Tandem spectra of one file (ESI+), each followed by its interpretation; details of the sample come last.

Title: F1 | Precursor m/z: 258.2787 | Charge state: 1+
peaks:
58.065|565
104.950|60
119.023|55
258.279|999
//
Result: The ion is C16H36NO+. RT = 6.2 min.
Fragment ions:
  58.065 C3H8N+
  258.279 C16H36NO+ precursor

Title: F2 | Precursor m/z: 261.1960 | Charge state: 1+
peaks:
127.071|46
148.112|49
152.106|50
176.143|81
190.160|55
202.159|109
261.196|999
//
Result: The ion is C16H25N2O+. RT = 8.7 min.
Fragment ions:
  148.112 C10H14N+ loss of C6H11NO
  152.106 C9H14NO+ loss of C7H11N
  176.143 C12H18N+ loss of C4H7NO
  190.160 C13H20N+ loss of C3H5NO
  202.159 C14H20N+ loss of C2H5NO
  261.196 C16H25N2O+ precursor
Chance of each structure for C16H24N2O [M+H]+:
  0.11 CC(=O)NCCCCCNCC=Cc1ccccc1
  0.04 CC1CC2CC3=C(CCC(=O)N3)C3(C1)NCCCC23
  0.85 not listed

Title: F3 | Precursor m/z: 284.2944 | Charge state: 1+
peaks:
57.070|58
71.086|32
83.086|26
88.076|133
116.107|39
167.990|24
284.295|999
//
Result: Ion C18H38NO+, likely [M+H]+ of C18H37NO; structure open. RT = 8.3 min.
Fragment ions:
  57.070 C4H9+
  71.086 C5H11+
  83.086 C6H11+
  88.076 C4H10NO+ loss of C14H28
  116.107 C6H14NO+ loss of C12H24
  284.295 C18H38NO+ precursor

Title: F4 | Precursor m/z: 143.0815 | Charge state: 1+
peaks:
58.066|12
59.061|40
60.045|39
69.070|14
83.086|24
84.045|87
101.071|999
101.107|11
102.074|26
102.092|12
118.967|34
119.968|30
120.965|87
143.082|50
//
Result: Ion C6H11N2O2+, likely [M+H]+ of C6H10N2O2; structure open. RT = 11.8 min.
Fragment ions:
  84.045 C4H6NO+ loss of C2H5NO
  101.071 C4H9N2O+ loss of C2H2O
  143.082 C6H11N2O2+ precursor
Chance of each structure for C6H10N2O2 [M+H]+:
  0.22 N-[(Z)-2-acetamidoethenyl]acetamide, CC(=O)NC=CNC(C)=O
  0.09 CC(=O)N=C(C)NC(C)=O (in silico)
  0.69 not listed

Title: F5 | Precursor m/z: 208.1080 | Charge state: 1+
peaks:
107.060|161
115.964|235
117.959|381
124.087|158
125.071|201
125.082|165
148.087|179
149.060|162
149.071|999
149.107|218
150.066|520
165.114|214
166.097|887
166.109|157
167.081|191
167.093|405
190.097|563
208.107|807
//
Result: Ion C10H14N3O2+, likely [M+H]+ of C10H13N3O2; structure open. RT = 11.8 min.
Fragment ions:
  107.060 C6H7N2+ loss of C4H7NO2
  124.087 C6H10N3+ loss of C4H4O2
  125.071 C6H9N2O+ loss of C4H5NO
  148.087 C8H10N3+ loss of C2H4O2
  149.060 C9H9O2+ loss of CH5N3
  149.071 C8H9N2O+ loss of C2H5NO
  149.107 C9H13N2+ loss of CHNO2
  150.066 C7H8N3O+ loss of C3H6O
  166.097 C8H12N3O+ loss of C2H2O
  166.109 C9H14N2O+•
  167.081 C8H11N2O2+ loss of C2H3N
  190.097 C10H12N3O+ loss of H2O
  208.107 C10H14N3O2+ precursor

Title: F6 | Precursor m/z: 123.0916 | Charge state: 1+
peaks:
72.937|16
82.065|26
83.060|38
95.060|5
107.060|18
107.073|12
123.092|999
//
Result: The ion is C7H11N2+. RT = 11.8 min.
Fragment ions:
  82.065 C5H8N+ loss of C2H3N
  83.060 C4H7N2+ loss of C3H4
  95.060 C5H7N2+ loss of C2H4
  107.060 C6H7N2+ loss of CH4
  107.073 C7H9N+•
  123.092 C7H11N2+ precursor

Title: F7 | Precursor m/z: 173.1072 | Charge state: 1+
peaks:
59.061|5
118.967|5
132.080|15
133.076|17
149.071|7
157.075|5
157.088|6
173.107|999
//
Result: The ion is C11H13N2+. RT = 11.8 min.
Fragment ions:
  59.061 C2H7N2+ loss of C9H6
  132.080 C9H10N+ loss of C2H3N
  133.076 C8H9N2+ loss of C3H4
  157.075 C10H9N2+ loss of CH4
  157.088 C11H11N+•
  173.107 C11H13N2+ precursor

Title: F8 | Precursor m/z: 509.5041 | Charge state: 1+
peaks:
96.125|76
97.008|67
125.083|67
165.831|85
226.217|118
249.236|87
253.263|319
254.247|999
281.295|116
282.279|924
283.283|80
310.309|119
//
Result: Ion C32H65N2O2+, likely [M+H]+ of C32H64N2O2; structure open. Class: Fatty Acyls. RT = 10.4 min.
Fragment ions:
  226.217 C14H28NO+
  253.263 C16H33N2+
  254.247 C16H32NO+
  281.295 C18H37N2+
  282.279 C18H36NO+
  310.309 C20H40NO+ loss of C12H25NO
Chance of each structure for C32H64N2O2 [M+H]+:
  0.50 N-[2-(tetradecanoylamino)ethyl]hexadecanamide, CCCCCCCCCCCCCCCC(=O)NCCNC(=O)CCCCCCCCCCCCC
  0.50 not listed

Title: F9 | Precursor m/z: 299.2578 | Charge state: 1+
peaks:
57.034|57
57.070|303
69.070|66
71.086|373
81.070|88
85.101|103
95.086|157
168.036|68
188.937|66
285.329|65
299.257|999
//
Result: The ion is C18H35O3+. RT = 6.1 min.
Fragment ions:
  57.034 C3H5O+
  57.070 C4H9+
  69.070 C5H9+
  71.086 C5H11+
  81.070 C6H9+
  85.101 C6H13+
  95.086 C7H11+
  299.257 C18H35O3+ precursor

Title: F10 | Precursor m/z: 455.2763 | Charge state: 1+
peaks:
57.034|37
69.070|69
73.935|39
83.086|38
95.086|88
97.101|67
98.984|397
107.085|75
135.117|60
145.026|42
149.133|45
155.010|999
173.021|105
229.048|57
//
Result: The ion is C21H44O8P+. Class: Glycerophospholipids. RT = 6.3 min.
Fragment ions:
  69.070 C5H9+
  95.086 C7H11+
  97.101 C7H13+
  98.984 H4O4P+
  107.085 C8H11+
  135.117 C10H15+
  145.026 C2H10O5P+
  149.133 C11H17+
  155.010 C3H8O5P+
  173.021 C3H10O6P+
  229.048 C6H14O7P+

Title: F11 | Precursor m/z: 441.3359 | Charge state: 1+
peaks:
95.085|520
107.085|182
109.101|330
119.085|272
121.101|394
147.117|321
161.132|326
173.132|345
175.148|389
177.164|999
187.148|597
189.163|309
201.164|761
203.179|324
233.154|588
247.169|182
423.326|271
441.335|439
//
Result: Level 3: related to the [M+H]+ ion of Betulonic acid, C=C(C)C1CCC2(C(=O)O)CCC3(C)C(CCC4C5(C)CCC(=O)C(C)(C)C5CCC43C)C12, with -CH2 (-14.0157 Da). Ion C29H45O3+, neutral C29H44O3. The link is tentative. RT = 6.5 min.
Fragment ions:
  95.085 C7H11+
  107.085 C8H11+
  109.101 C8H13+
  119.085 C9H11+
  121.101 C9H13+
  147.117 C11H15+
  161.132 C12H17+
  173.132 C13H17+
  175.148 C13H19+
  177.164 C13H21+
  187.148 C14H19+
  189.163 C14H21+
  201.164 C15H21+
  203.179 C15H23+
  233.154 C15H21O2+
  423.326 C29H43O2+ loss of H2O
  441.335 C29H45O3+ precursor

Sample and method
Organism or sample type: Rattus
MS platform: Q Exactive
Preparation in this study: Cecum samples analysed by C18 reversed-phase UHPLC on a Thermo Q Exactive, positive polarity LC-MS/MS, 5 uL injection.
Material: cecum
Method: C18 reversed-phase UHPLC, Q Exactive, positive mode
Title: SEED - Rat Cecum
